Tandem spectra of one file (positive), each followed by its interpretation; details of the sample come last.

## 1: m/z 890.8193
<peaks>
(88.1126) 287
(339.2904) 32 = C21H39O3+
(547.4714) 97 = C35H63O4+
(549.4844) 34 = C35H65O4+
(571.4733) 113
(573.4869) 162
(577.5197) 239 = C37H69O4+
(591.4993) 33 = C37H67O5+
(597.4890) 34
(599.5064) 44
(601.5186) 267
(603.5350) 117 = C39H71O4+
(627.5372) 43
(873.7585) 30
(890.8140) 999 = C56H108NO6+ (precursor)
</peaks>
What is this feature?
The ion is C56H108NO6+. Confidence 1.00. Elutes at 10.2 min.

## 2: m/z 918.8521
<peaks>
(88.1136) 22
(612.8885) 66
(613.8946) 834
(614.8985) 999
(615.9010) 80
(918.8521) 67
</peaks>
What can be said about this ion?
Unknown. Elutes at 10.4 min.

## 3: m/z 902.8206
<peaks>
(247.2426) 29
(265.2528) 89 = C18H33O+
(339.2906) 88 = C21H39O3+
(575.5048) 36
(601.5989) 57
(603.5355) 999 = C39H71O4+
(603.9839) 52
(604.3336) 72
(604.5659) 211 = C39H74NO3+
(604.7743) 47
(605.1331) 133
(605.3345) 31
(605.5104) 157 = C38H69O5+
(606.0112) 34
(631.5675) 33
(885.7939) 270 = C57H105O6+
(899.9150) 44
(902.8201) 385 = C57H108NO6+ (precursor)
</peaks>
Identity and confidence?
The ion is C57H108NO6+. Class: Glycerolipids. Confidence 1.00. Elutes at 10.6 min.

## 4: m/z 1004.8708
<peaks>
(271.2417) 10 = C20H31+
(289.2524) 9 = C20H33O+
(339.2894) 30 = C21H39O3+
(343.2992) 9 = C24H39O+
(627.5360) 84 = C41H71O4+
(629.5512) 22 = C41H73O4+
(631.5659) 17 = C41H75O4+
(653.5512) 26 = C43H73O4+
(655.5678) 22 = C43H75O4+
(657.5818) 16 = C43H77O4+
(659.5978) 22 = C43H79O4+
(679.5663) 23 = C45H75O4+
(681.5832) 171 = C45H77O4+
(683.5984) 11 = C45H79O4+
(705.5825) 63 = C47H77O4+
(969.8311) 9 = C65H109O5+
(987.8413) 107 = C65H111O6+
(1004.8675) 999 = C65H114NO6+ (precursor)
</peaks>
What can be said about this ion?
[M+NH4]+ of TG 62:8, C65H110O6 (rule-based lipid annotation). Elutes at 10.7 min.

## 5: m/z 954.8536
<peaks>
(265.2536) 55 = C18H33O+
(289.2536) 61 = C20H33O+
(299.2745) 85 = C22H35+
(317.2852) 162 = C22H37O+
(339.2909) 169 = C21H39O3+
(577.5212) 245
(601.5215) 44 = C39H69O4+
(603.5356) 767 = C39H71O4+
(627.5369) 233 = C41H71O4+
(629.5523) 418 = C41H73O4+
(631.5674) 594 = C41H75O4+
(655.5667) 973 = C43H75O4+
(657.5862) 81
(681.5842) 150 = C45H77O4+
(919.8151) 178 = C61H107O5+
(937.8252) 771 = C61H109O6+
(951.7728) 61
(954.8513) 999 = C61H112NO6+ (precursor)
</peaks>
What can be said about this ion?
The ion is C61H112NO6+. Class: Glycerolipids. Confidence 0.98. Elutes at 10.7 min.

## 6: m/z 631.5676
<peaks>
(67.0557) 17
(69.0714) 23
(81.0707) 29 = C6H9+
(83.0863) 27 = C6H11+
(95.0860) 36 = C7H11+
(97.1014) 27 = C7H13+
(109.1012) 28 = C8H13+
(111.1165) 15 = C8H15+
(121.1007) 43 = C9H13+
(123.1164) 26 = C9H15+
(135.1164) 52 = C10H15+
(149.1317) 32 = C11H17+
(247.2415) 32 = C18H31+
(265.2525) 96 = C18H33O+
(275.2731) 31 = C20H35+
(293.2840) 108 = C20H37O+
(629.5355) 69
(631.5665) 999 = C41H75O4+ (precursor)
</peaks>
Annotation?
Tentative composition C41H75O4+. Elutes at 10.8 min.

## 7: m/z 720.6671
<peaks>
(243.2078) 21
(259.2437) 25
(369.3517) 999 = C27H45+
(579.5365) 53
(703.6416) 22
(720.6683) 400 = C49H86NO2+ (precursor)
</peaks>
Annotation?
Lipid: CE 22:3 (C49H82O2, [M+NH4]+). Elutes at 11.1 min.

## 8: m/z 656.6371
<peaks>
(135.1176) 21
(147.1158) 21
(243.2117) 24
(259.2428) 24
(369.3526) 999 = C27H45+
(591.3801) 21
(592.6796) 615
(656.6359) 59 = C44H82NO2+ (precursor)
</peaks>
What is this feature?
cholesteryl ester; CE 17:0; C44H78O2; [M+NH4]+. The spectrum gives chain length, not branching or attachment site. Elutes at 11.1 min.

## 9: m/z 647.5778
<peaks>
(113.1365) 5
(133.0990) 7
(145.1018) 7 = C11H13+
(147.1133) 9
(149.1371) 5
(161.1340) 9
(175.1487) 6 = C13H19+
(365.3198) 35 = C27H41+
(367.3413) 6
(441.2876) 9
(499.4477) 11 = C34H59O2+
(537.4637) 5 = C37H61O2+
(551.4813) 9 = C38H63O2+
(591.4218) 6
(647.5782) 999 = C45H75O2+ (precursor)
</peaks>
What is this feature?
The ion is C45H75O2+. Class: Steroids and steroid derivatives. Confidence 0.90. Elutes at 11.6 min.

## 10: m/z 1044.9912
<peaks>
(603.5358) 56 = C39H71O4+
(631.5668) 136 = C41H75O4+
(633.5853) 7
(659.5977) 27 = C43H79O4+
(661.6144) 7
(689.6451) 20 = C45H85O4+
(715.6624) 6
(717.6769) 148 = C47H89O4+
(743.6973) 8
(745.7080) 247 = C49H93O4+
(771.7242) 12 = C51H95O4+
(773.7383) 10 = C51H97O4+
(1027.9669) 12 = C67H127O6+
(1044.9934) 999 = C67H130NO6+ (precursor)
</peaks>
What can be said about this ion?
Tentative composition C67H130NO6+. Elutes at 12.2 min.

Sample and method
Method: QTOF positive mode
Run type: pooled QC
Data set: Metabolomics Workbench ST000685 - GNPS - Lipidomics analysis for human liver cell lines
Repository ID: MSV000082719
